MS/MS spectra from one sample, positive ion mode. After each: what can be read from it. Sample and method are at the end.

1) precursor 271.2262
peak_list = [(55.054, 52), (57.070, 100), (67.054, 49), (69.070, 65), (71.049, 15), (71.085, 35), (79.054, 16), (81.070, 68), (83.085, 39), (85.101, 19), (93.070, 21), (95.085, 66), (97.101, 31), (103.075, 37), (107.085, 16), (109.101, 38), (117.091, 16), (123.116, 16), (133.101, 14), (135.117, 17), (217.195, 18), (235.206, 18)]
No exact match. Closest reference: FA 18:2;O ([M+H]+ 297.2424), shifted by -26.0157 (-C2H2). That gives C16H30O3 ([M+H]+). Likely change: C2H2 fewer. The scaffold is a hypothesis. RT = 7.5 min.
Peak assignments: 55.054 = C4H7+; 57.070 = C4H9+; 67.054 = C5H7+; 69.070 = C5H9+; 71.049 = C4H7O+; 71.085 = C5H11+; 79.054 = C6H7+ loss of C10H24O3; 81.070 = C6H9+ loss of C10H22O3; 83.085 = C6H11+ loss of C10H20O3; 85.101 = C6H13+ loss of C10H18O3; 93.070 = C7H9+ loss of C9H22O3; 95.085 = C7H11+ loss of C9H20O3; 97.101 = C7H13+ loss of C9H18O3; 107.085 = C8H11+ loss of C8H20O3; 109.101 = C8H13+ loss of C8H18O3; 123.116 = C9H15+ loss of C7H16O3; 133.101 = C10H13+ loss of C6H18O3; 135.117 = C10H15+ loss of C6H16O3; 217.195 = C16H25+ loss of 3 H2O; 235.206 = C16H27O+ loss of 2 H2O

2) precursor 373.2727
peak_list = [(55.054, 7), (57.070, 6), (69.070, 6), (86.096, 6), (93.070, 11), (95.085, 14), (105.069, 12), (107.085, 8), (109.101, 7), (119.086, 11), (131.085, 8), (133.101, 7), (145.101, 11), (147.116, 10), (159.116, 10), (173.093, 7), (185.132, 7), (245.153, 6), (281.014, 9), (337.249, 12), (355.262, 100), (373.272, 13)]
Composition C24H37O3+; not identified further. RT = 7.1 min.
Peak assignments: 55.054 = C4H7+; 57.070 = C4H9+; 69.070 = C5H9+; 93.070 = C7H9+; 95.085 = C7H11+; 105.069 = C8H9+; 107.085 = C8H11+; 109.101 = C8H13+; 119.086 = C9H11+; 131.085 = C10H11+; 133.101 = C10H13+; 145.101 = C11H13+; 147.116 = C11H15+; 159.116 = C12H15+; 185.132 = C14H17+ loss of C10H20O3; 245.153 = C16H21O2+ loss of C8H16O; 355.262 = C24H35O2+ loss of H2O; 373.272 = C24H37O3+ precursor

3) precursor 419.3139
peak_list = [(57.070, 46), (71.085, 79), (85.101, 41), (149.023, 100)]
Composition C26H43O4+; not identified further. RT = 7.4 min.
Peak assignments: 57.070 = C4H9+; 71.085 = C5H11+; 85.101 = C6H13+; 149.023 = C8H5O3+

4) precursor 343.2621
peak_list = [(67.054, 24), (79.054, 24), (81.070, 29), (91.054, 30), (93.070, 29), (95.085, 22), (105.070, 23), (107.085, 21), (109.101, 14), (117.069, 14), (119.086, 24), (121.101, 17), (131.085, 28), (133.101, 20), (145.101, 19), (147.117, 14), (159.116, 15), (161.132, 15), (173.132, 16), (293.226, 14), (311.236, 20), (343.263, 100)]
Composition C23H35O2+; not identified further. RT = 7.4 min.
Peak assignments: 67.054 = C5H7+; 79.054 = C6H7+; 81.070 = C6H9+; 91.054 = C7H7+; 93.070 = C7H9+; 95.085 = C7H11+; 105.070 = C8H9+; 107.085 = C8H11+; 109.101 = C8H13+; 117.069 = C9H9+; 119.086 = C9H11+; 121.101 = C9H13+; 131.085 = C10H11+; 133.101 = C10H13+; 145.101 = C11H13+ loss of C12H22O2; 147.117 = C11H15+ loss of C12H20O2; 159.116 = C12H15+ loss of C11H20O2; 161.132 = C12H17+ loss of C11H18O2; 173.132 = C13H17+ loss of C10H18O2; 293.226 = C22H29+ loss of CH6O2; 311.236 = C22H31O+ loss of CH4O; 343.263 = C23H35O2+ precursor

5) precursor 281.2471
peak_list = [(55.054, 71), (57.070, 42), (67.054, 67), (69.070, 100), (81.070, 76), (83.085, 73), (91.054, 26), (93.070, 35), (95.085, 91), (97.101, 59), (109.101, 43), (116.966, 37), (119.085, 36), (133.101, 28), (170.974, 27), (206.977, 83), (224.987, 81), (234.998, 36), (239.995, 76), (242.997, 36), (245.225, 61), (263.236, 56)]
Composition C18H33O2+; not identified further. RT = 7.4 min.
Peak assignments: 55.054 = C4H7+; 57.070 = C4H9+; 67.054 = C5H7+; 69.070 = C5H9+; 81.070 = C6H9+; 83.085 = C6H11+ loss of C12H22O2; 91.054 = C7H7+ loss of C11H26O2; 93.070 = C7H9+ loss of C11H24O2; 95.085 = C7H11+ loss of C11H22O2; 97.101 = C7H13+ loss of C11H20O2; 109.101 = C8H13+ loss of C10H20O2; 119.085 = C9H11+ loss of C9H22O2; 133.101 = C10H13+ loss of C8H20O2; 245.225 = C18H29+ loss of 2 H2O; 263.236 = C18H31O+ loss of H2O

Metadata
Source: Mus musculus
MS platform: Q Exactive
This injection: time: 12 days; method: C8 reverse phase, positive ESI, Q Exactive Plus, ddMS2; health: uninfected; material: stomach tissue; stomach position: right
Dataset: Mice GIMap Stomach Positive
